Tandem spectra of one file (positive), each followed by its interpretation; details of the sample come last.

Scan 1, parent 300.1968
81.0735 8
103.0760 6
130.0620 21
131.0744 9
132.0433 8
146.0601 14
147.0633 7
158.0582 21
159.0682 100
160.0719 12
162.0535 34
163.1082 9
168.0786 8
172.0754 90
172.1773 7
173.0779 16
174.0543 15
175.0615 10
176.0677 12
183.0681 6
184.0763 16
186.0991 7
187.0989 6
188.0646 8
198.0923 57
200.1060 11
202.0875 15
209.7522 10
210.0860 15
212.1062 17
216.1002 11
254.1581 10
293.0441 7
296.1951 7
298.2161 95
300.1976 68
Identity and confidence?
Ion C19H26NO2+, likely [M+H]+ of C19H25NO2; structure open. Likely class: Quinolines and derivatives. Confidence 0.94. Elutes at 4.4 min.
Chance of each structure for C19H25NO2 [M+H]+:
- 1-hydroxy-3-methyl-2-[(E)-non-2-enyl]quinolin-4-one, CCCCCCC=CCc1c(C)c(=O)c2ccccc2n1O (13%)
- CCCCCCCCC=Cc1cc(=O)c2ccccc2n1O (in silico) (10%)
- something else (77%)
Peaks:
- m/z 300.1976 C19H26NO2+ precursor
- m/z 216.1002 C13H14NO2+ (C6H12 lost)
- m/z 212.1062 C14H14NO+ (C5H12O lost)
- m/z 202.0875 C12H12NO2+ (C7H14 lost)
- m/z 200.1060 C13H14NO+
- m/z 198.0923 C13H12NO+
- m/z 184.0763 C12H10NO+
- m/z 174.0543 C10H8NO2+
- m/z 172.0754 C11H10NO+
- m/z 162.0535 C9H8NO2+
- m/z 158.0582 C10H8NO+
- m/z 146.0601 C9H8NO+
- m/z 132.0433 C8H6NO+
- m/z 103.0760 C5H11O2+

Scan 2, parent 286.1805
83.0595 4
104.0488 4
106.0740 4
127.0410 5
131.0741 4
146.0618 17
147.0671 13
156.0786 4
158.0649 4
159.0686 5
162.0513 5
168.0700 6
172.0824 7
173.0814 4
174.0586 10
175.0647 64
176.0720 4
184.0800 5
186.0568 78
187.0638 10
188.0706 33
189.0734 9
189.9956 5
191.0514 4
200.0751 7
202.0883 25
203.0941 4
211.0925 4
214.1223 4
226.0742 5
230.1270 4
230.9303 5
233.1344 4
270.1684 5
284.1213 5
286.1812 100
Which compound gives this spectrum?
Ion C18H24NO2+, likely [M+H]+ of C18H23NO2; structure open. Likely class: Quinolines and derivatives. Confidence 0.92. Elutes at 5.6 min.
Chance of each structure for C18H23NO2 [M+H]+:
- 1-hydroxy-2-(non-1-en-1-yl)quinolin-4-one, CCCCCCCC=Cc1cc(=O)c2ccccc2n1O (30%)
- CCCCCCCC=Cc1[nH]c2ccccc2c(=O)c1O (in silico) (12%)
- something else (58%)
Peaks:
- m/z 286.1812 C18H24NO2+ precursor
- m/z 233.1344 C18H17+ (2 H2O + NH3 lost)
- m/z 214.1223 C14H16NO+ (C4H8O lost)
- m/z 202.0883 C12H12NO2+ (C6H12 lost)
- m/z 188.0706 C11H10NO2+ (C7H14 lost)
- m/z 186.0568 C11H8NO2+
- m/z 176.0720 C10H10NO2+
- m/z 146.0618 C9H8NO+
- m/z 104.0488 C7H6N+

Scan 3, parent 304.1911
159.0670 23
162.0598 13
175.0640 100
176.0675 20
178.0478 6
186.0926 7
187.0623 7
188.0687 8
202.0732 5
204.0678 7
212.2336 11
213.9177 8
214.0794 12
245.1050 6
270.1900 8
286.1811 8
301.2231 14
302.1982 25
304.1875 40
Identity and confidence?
Composition C18H26NO3+; not identified further. Confidence 0.91. Elutes at 4.8 min.
Peaks:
- m/z 304.1875 C18H26NO3+ precursor
- m/z 286.1811 C18H24NO2+ (H2O lost)
- m/z 204.0678 C11H10NO3+
- m/z 188.0687 C11H10NO2+
- m/z 186.0926 C12H12NO+
- m/z 178.0478 C9H8NO3+

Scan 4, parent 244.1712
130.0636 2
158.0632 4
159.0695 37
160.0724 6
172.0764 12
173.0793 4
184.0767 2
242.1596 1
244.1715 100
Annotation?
HHQ, CCCCCCCc1cc(=O)c2ccccc2[nH]1; C16H21NO, [M+H]+. No standard was run. Likely class: Quinolines and derivatives. Confidence 0.99. Elutes at 3.9 min.
Chance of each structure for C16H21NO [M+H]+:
- HHQ, CCCCCCCc1cc(=O)c2ccccc2[nH]1 (99%)
- something else (1%)
Peaks:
- m/z 244.1715 C16H22NO+ precursor
- m/z 172.0764 C11H10NO+ (C5H12 lost)
- m/z 130.0636 C9H8N+

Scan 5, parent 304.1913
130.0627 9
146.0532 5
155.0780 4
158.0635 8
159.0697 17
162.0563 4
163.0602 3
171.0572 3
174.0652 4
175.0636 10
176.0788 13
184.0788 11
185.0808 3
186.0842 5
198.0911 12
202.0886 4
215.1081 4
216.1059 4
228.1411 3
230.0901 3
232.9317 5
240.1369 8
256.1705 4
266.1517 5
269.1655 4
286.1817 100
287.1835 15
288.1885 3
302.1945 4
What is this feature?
Composition C18H26NO3+; not identified further. Likely class: Quinolines and derivatives. Confidence 1.00. Elutes at 3.9 min.
Peaks:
- m/z 286.1817 C18H24NO2+ (H2O lost)
- m/z 240.1369 C16H18NO+ (C2H8O2 lost)
- m/z 215.1081 C14H15O2+ (C4H11NO lost)
- m/z 202.0886 C12H12NO2+
- m/z 162.0563 C9H8NO2+

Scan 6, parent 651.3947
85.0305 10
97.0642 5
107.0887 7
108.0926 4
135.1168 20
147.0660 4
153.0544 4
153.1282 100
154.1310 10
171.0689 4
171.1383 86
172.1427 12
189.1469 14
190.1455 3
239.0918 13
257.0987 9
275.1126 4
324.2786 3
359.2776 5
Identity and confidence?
Ion C32H59O13+, likely [M+H]+ of C32H58O13; structure open. Likely class: Fatty Acyls. Confidence 0.97. Elutes at 4.9 min.
Chance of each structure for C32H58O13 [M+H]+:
- Rha-Rha-C10-C10, CCCCCCCC(CC(=O)O)OC(=O)CC(CCCCCCC)OC1OC(C)C(O)C(O)C1OC1OC(C)C(O)C(O)C1O (49%)
- CCCCCCCC(CC(=O)O)OC(=O)CC(CCCCCCC)OC1OC(C)C(O)C(OC2OC(C)C(O)C(O)C2O)C1O (10%)
- something else (41%)
Peaks:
- m/z 359.2776 C20H39O5+
- m/z 275.1126 C12H19O7+
- m/z 257.0987 C19H13O+
- m/z 239.0918 C12H15O5+
- m/z 189.1469 C10H21O3+
- m/z 171.1383 C10H19O2+
- m/z 153.1282 C10H17O+
- m/z 153.0544 C8H9O3+
- m/z 135.1168 C10H15+
- m/z 97.0642 C6H9O+

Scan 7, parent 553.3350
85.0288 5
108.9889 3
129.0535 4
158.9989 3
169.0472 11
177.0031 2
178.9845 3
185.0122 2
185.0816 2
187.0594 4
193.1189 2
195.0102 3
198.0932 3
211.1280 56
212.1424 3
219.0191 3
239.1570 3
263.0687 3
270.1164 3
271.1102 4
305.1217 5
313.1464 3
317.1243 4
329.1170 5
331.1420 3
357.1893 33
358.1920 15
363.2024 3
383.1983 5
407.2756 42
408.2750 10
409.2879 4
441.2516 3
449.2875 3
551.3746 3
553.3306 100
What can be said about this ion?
Ion C28H50NaO9+, likely [M+Na]+ of C28H50O9; structure open. Likely class: Fatty Acyls. Confidence 0.94. Elutes at 5.6 min.
Chance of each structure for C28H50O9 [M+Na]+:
- CCCCCCC=CCC(CC(=O)OC(CCCCCCC)CC(=O)O)OC1OC(C)C(O)C(O)C1O (12%)
- CCCCCCCC=CC(CC(=O)O)OC(=O)CC(CCCCCCC)OC1OC(C)C(O)C(O)C1O (in silico) (11%)
- something else (77%)
Peaks:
- m/z 553.3306 C28H50NaO9+ precursor
- m/z 441.2516 C23H37O8+
- m/z 409.2879 C22H42NaO5+
- m/z 407.2756 C22H40NaO5+
- m/z 331.1420 C15H23O8+
- m/z 329.1170 C13H22NaO8+
- m/z 313.1464 C12H25O9+
- m/z 211.1280 C10H20NaO3+
- m/z 195.0102 C3H8NaO8+
- m/z 193.1189 C10H18NaO2+
- m/z 185.0816 C9H13O4+
- m/z 177.0031 C5H5O7+
- m/z 169.0472 C6H10NaO4+
- m/z 108.9889 C3H2NaO3+
- m/z 85.0288 C4H5O2+

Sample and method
Species: Pseudomonas aeruginosa
Acquired on: microTOF LC
Study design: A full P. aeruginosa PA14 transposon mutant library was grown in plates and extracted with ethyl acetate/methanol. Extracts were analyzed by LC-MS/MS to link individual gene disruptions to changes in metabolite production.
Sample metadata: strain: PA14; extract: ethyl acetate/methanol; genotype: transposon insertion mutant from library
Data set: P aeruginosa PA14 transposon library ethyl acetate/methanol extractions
Tags: proteomics
